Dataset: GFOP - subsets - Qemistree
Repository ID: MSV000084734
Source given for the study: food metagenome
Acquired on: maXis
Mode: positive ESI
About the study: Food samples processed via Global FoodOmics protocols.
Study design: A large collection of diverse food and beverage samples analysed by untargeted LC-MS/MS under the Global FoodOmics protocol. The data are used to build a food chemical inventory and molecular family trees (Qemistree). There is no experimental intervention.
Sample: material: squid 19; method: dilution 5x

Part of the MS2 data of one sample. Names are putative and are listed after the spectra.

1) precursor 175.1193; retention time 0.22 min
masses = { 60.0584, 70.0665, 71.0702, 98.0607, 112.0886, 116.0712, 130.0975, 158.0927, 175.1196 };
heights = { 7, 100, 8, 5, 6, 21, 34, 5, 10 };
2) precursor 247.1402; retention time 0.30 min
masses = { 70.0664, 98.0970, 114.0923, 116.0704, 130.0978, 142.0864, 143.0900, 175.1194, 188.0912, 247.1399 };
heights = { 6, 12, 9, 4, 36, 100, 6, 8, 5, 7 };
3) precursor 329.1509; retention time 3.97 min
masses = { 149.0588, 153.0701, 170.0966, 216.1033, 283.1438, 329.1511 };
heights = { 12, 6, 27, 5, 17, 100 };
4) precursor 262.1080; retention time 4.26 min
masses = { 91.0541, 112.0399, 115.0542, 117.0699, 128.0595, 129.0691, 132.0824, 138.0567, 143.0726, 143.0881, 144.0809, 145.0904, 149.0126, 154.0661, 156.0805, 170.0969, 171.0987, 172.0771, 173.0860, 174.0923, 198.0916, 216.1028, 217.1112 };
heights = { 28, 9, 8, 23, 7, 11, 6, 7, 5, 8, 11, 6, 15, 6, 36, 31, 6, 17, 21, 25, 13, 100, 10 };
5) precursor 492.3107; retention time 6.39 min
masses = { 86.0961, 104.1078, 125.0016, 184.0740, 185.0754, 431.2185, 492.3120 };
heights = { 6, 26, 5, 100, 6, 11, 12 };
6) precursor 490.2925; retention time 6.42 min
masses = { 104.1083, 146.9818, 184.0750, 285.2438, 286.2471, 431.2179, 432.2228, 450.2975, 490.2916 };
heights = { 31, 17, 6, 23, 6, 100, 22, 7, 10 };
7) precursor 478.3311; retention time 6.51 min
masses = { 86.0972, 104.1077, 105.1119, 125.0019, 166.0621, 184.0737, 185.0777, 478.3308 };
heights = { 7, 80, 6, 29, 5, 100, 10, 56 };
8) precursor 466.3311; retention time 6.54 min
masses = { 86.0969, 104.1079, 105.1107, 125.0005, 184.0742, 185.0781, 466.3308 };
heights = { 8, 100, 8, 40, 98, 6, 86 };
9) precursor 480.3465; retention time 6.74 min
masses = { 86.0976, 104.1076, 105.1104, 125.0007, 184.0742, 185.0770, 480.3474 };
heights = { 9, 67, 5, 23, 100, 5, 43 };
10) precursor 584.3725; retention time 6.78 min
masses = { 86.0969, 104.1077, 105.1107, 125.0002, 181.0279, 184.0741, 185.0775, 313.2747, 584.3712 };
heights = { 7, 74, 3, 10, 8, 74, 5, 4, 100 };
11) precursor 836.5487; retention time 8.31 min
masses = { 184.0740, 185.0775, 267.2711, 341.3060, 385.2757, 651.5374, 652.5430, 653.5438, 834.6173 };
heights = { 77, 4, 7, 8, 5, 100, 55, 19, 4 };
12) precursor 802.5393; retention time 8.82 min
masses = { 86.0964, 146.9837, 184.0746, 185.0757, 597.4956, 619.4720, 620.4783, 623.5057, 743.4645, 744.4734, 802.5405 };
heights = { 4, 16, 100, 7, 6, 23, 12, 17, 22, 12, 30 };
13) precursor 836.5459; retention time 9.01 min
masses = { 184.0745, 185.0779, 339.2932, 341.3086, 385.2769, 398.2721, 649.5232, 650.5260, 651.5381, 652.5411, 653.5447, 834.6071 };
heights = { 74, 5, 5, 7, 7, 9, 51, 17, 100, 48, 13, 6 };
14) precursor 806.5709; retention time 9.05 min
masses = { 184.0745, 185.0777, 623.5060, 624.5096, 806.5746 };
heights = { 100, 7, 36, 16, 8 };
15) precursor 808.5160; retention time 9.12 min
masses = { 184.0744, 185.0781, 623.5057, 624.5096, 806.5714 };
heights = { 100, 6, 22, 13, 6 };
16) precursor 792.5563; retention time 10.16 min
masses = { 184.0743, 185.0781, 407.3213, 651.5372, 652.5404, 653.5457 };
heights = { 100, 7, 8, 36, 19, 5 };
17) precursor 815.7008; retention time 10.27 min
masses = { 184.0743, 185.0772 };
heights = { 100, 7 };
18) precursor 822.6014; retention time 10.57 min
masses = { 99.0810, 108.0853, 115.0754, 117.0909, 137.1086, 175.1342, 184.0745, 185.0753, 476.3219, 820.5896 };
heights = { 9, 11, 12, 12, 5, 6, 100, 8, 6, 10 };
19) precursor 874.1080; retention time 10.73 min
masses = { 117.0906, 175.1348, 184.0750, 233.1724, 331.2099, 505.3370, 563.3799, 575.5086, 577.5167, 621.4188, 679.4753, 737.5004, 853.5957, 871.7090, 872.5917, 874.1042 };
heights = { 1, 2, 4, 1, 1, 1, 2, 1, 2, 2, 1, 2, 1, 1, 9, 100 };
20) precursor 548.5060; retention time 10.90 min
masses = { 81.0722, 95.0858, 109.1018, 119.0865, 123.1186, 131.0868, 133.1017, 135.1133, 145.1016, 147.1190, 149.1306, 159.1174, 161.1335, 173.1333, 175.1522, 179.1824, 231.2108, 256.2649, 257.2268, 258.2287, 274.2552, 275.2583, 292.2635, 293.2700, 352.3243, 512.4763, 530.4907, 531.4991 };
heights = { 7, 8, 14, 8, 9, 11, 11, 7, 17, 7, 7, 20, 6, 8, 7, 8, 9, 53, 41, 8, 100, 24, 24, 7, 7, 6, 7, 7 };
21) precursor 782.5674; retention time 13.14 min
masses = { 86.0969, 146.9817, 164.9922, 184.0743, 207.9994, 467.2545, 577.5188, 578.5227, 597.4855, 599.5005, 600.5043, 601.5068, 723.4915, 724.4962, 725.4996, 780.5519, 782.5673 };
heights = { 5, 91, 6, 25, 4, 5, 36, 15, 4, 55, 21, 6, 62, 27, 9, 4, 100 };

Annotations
1 (175.1193): Arginine, C6H14N4O2, [M+H]+, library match (level 2). SMILES N=C(N)NCCCC(N)C(=O)O. Belongs to Organic acids and derivatives > Carboxylic acids and derivatives.
Peaks:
m/z 175.1196 C6H15N4O2+ precursor
m/z 158.0927 C6H12N3O2+ (loss of NH3)
m/z 130.0975 C5H12N3O+ (loss of CH3NO)
m/z 116.0712 C5H10NO2+ (*CCCC(N)C(=O)O)
2 (247.1402): Tentative: Octopine (C9H18N4O4, [M+H]+), O=C(O)C(CCCN=C(N)N)NC(C)C(=O)O, or a close isomer. Class: Organic acids and derivatives > Carboxylic acids and derivatives.
Peaks:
m/z 247.1399 C9H19N4O4+ precursor
m/z 175.1194 C6H15N4O2+ (loss of C3H4O2)
m/z 142.0864 C7H12NO2+ (loss of C2H7N3O2)
m/z 130.0978 C5H12N3O+ (loss of C4H7NO3)
m/z 116.0704 C5H10NO2+ (loss of C4H9N3O2)
m/z 114.0923 C6H12NO+ (loss of C3H7N3O3)
m/z 98.0970 C6H12N+ (loss of C3H7N3O4)
m/z 70.0664 C4H8N+ (loss of C5H11N3O4)
3 (329.1509): C18H21N2O4+; most likely C18H20N2O4 as [M+H]+. No structure assigned.
Peaks:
m/z 329.1511 C18H21N2O4+ precursor
m/z 216.1033 C13H14NO2+ (loss of C5H7NO2)
m/z 170.0966 C12H12N+ (loss of C6H9NO4)
m/z 153.0701 C12H9+ (loss of C6H12N2O4)
4 (262.1080): C14H16NO4+; most likely C14H15NO4 as [M+H]+. No structure assigned. Estimated probability 0.92.
Peaks:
m/z 217.1112 C13H15NO2+•
m/z 216.1028 C13H14NO2+ (loss of CH2O2)
m/z 198.0916 C13H12NO+ (loss of CH2O2 + H2O)
m/z 174.0923 C11H12NO+ (loss of C3H4O3)
m/z 172.0771 C11H10NO+ (loss of C3H6O3)
m/z 170.0969 C12H12N+ (loss of C2H4O4)
m/z 154.0661 C11H8N+ (loss of C3H8O4)
m/z 144.0809 C10H10N+ (loss of C4H6O4)
m/z 132.0824 C9H10N+ (loss of C5H6O4)
m/z 117.0699 C9H9+ (loss of C5H7NO4)
m/z 115.0542 C9H7+ (loss of C5H9NO4)
m/z 112.0399 C5H6NO2+ (loss of C9H10O2)
m/z 91.0541 C7H7+ (loss of C7H9NO4)
5 (492.3107): LPC 16:2, C24H46NO7P, [M+H]+; lysophosphatidylcholine by its class-specific fragments.
Peaks:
m/z 492.3120 C24H47NO7P+ precursor
m/z 104.1078 C5H14NO+
m/z 86.0961 C5H12N+
6 (490.2925): Tentative: LPC 14:0 (C22H46NO7P, [M+Na]+). (lysophosphatidylcholine).
Peaks:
m/z 431.2179 C19H37NaO7P+ (loss of C3H9N)
m/z 285.2438 C17H33O3+
m/z 146.9818 C2H5NaO4P+
m/z 104.1083 C5H14NO+
7 (478.3311): The ion is C24H49NO6P+. Class: Glycerophospholipids. Estimated probability 1.00.
Peaks:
m/z 478.3308 C24H49NO6P+ precursor
m/z 104.1077 C5H14NO+
m/z 86.0972 C5H12N+
8 (466.3311): C23H49NO6P+; most likely C23H48NO6P as [M+H]+. No structure assigned. Class: Glycerophospholipids. Estimated probability 0.96.
Peaks:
m/z 466.3308 C23H49NO6P+ precursor
m/z 125.0005 C2H6O4P+
m/z 104.1079 C5H14NO+
m/z 86.0969 C5H12N+
9 (480.3465): The ion is C24H51NO6P+. Class: Glycerophospholipids. Estimated probability 1.00.
Peaks:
m/z 480.3474 C24H51NO6P+ precursor
m/z 125.0007 C2H6O4P+
m/z 104.1076 C5H14NO+
m/z 86.0976 C5H12N+
10 (584.3725): LPC 23:5, C31H54NO7P, [M+H]+; lysophosphatidylcholine by its class-specific fragments.
Peaks:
m/z 584.3712 C31H55NO7P+ precursor
m/z 313.2747 C19H37O3+
m/z 181.0279 C5H10O5P+
m/z 125.0002 C2H6O4P+
m/z 104.1077 C5H14NO+
m/z 86.0969 C5H12N+
11 (836.5487): C46H79NO10P+; most likely C46H78NO10P as [M+H]+. No structure assigned. Class: Glycerophospholipids. Estimated probability 0.97.
Peaks:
m/z 385.2757 C25H37O3+
m/z 341.3060 C21H41O3+
12 (802.5393): The ion is C44H78NNaO8P+. Class: Glycerophospholipids.
Peaks:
m/z 802.5405 C44H78NNaO8P+ precursor
m/z 744.4734 C41H70NaO8P+•
m/z 743.4645 C41H69NaO8P+ (loss of C3H9N)
m/z 620.4783 C35H68NNaO4P+ (loss of C9H10O4)
m/z 86.0964 C5H12N+
13 (836.5459): Level 3: PS 40:6 | C46H78NO10P | [M+H]+.
Peaks:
m/z 649.5232 C43H69O4+ (loss of C3H10NO6P)
m/z 398.2721 C25H36NO3+
m/z 385.2769 C25H37O3+
14 (806.5709): C46H81NO8P+; most likely C46H80NO8P as [M+H]+. No structure assigned. Class: Glycerophospholipids. Estimated probability 0.91.
15 (808.5160): Lipid PS 38:6 (C44H74NO10P, [M+H]+); chains and positions are not fixed. Estimated probability 0.92.
16 (792.5563): The ion is C45H79NO8P+. Class: Glycerophospholipids.
Peaks:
m/z 651.5372 C43H71O4+ (loss of C2H8NO4P)
17 (815.7008): [M+H]+ of SM 42:1;O2, C47H95N2O6P (rule-based lipid annotation). Sum composition; the individual chains are not resolved.
18 (822.6014): The ion is C47H85NO8P+. Class: Glycerophospholipids. Estimated probability 0.95.
Peaks:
m/z 175.1342 C9H19O3+
m/z 117.0909 C6H13O2+
m/z 115.0754 C6H11O2+
m/z 99.0810 C6H11O+
19 (874.1080): Not annotated.
20 (548.5060): C35H66NO3+; most likely C35H65NO3 as [M+H]+. No structure assigned. Class: Sphingolipids.
Peaks:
m/z 352.3243 C22H42NO2+ (loss of C13H24O)
m/z 274.2552 C19H32N+
m/z 257.2268 C19H29+
m/z 256.2649 C16H34NO+
m/z 173.1333 C13H17+
m/z 161.1335 C12H17+
m/z 159.1174 C12H15+
m/z 145.1016 C11H13+
m/z 133.1017 C10H13+
m/z 131.0868 C10H11+
m/z 119.0865 C9H11+
m/z 109.1018 C8H13+
m/z 95.0858 C7H11+
21 (782.5674): C42H82NNaO8P+; most likely C42H82NO8P as [M+Na]+. No structure assigned. Class: Glycerophospholipids. Estimated probability 0.96.
Peaks:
m/z 782.5673 C42H82NNaO8P+ precursor
m/z 577.5188 C35H70NaO4+
m/z 467.2545 C23H41NaO6P+
m/z 207.9994 C3H8NNaO6P+
m/z 164.9922 C2H7NaO5P+
m/z 146.9817 C2H5NaO4P+
m/z 86.0969 C5H12N+
